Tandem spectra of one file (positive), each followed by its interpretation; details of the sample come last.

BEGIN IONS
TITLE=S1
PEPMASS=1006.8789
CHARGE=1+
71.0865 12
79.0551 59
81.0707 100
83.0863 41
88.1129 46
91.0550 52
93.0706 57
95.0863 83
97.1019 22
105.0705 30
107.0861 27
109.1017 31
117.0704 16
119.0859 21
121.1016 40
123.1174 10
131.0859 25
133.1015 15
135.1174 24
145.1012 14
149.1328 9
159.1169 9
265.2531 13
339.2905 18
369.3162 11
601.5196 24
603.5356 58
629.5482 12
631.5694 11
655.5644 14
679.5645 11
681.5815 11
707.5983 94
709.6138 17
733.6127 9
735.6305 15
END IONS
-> The ion is C65H116NO6+. Class: Glycerolipids. tR 11.2 min. CE 40.
Fragment ions: 71.0865 C5H11+ | 79.0551 C6H7+ | 81.0707 C6H9+ | 83.0863 C6H11+ | 91.0550 C7H7+ | 93.0706 C7H9+ | 95.0863 C7H11+ | 97.1019 C7H13+ | 105.0705 C8H9+ | 107.0861 C8H11+ | 109.1017 C8H13+ | 117.0704 C9H9+ | 119.0859 C9H11+ | 121.1016 C9H13+ | 123.1174 C9H15+ | 131.0859 C10H11+ | 133.1015 C10H13+ | 135.1174 C10H15+ | 145.1012 C11H13+ | 149.1328 C11H17+ | 339.2905 C21H39O3+ | 631.5694 C41H75O4+

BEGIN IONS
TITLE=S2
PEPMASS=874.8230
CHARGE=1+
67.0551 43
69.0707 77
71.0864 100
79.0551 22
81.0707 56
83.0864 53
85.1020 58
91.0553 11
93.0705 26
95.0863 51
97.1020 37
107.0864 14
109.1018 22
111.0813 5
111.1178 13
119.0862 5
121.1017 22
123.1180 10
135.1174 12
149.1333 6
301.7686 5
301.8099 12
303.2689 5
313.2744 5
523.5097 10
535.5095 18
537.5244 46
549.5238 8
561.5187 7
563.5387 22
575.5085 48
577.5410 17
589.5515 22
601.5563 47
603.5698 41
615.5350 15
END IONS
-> The ion is C56H108NO5+. Another ion of the same compound would help confirm this. tR 11.4 min. CE 40.
Fragment ions: 67.0551 C5H7+ | 69.0707 C5H9+ | 71.0864 C5H11+ | 79.0551 C6H7+ | 81.0707 C6H9+ | 83.0864 C6H11+ | 85.1020 C6H13+ | 91.0553 C7H7+ | 93.0705 C7H9+ | 95.0863 C7H11+ | 97.1020 C7H13+ | 107.0864 C8H11+ | 109.1018 C8H13+ | 111.0813 C7H11O+ | 111.1178 C8H15+ | 119.0862 C9H11+ | 121.1017 C9H13+ | 123.1180 C9H15+ | 135.1174 C10H15+ | 149.1333 C11H17+ | 575.5085 C37H67O4+

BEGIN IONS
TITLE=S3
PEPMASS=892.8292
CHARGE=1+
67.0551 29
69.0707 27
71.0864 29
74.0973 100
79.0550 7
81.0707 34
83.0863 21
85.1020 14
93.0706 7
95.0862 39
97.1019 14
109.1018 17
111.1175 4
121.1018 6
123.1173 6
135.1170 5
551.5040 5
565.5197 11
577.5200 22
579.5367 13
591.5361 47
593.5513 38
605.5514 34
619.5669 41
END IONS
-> The ion is C56H110NO6+. Class: Glycerolipids. tR 11.5 min. CE 40.
Fragment ions: 67.0551 C5H7+ | 69.0707 C5H9+ | 71.0864 C5H11+ | 79.0550 C6H7+ | 81.0707 C6H9+ | 83.0863 C6H11+ | 85.1020 C6H13+ | 93.0706 C7H9+ | 95.0862 C7H11+ | 97.1019 C7H13+ | 109.1018 C8H13+ | 111.1175 C8H15+ | 121.1018 C9H13+ | 123.1173 C9H15+ | 135.1170 C10H15+ | 579.5367 C37H71O4+

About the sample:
Source: Homo sapiens; Rickettsia parkeri
Mass spectrometer: Thermo Q Exactive HF hybrid Orbitrap
This injection: treatment: Rickettsia parkeri infection; time: 4 days; material: A549 cells; strain: A549
Data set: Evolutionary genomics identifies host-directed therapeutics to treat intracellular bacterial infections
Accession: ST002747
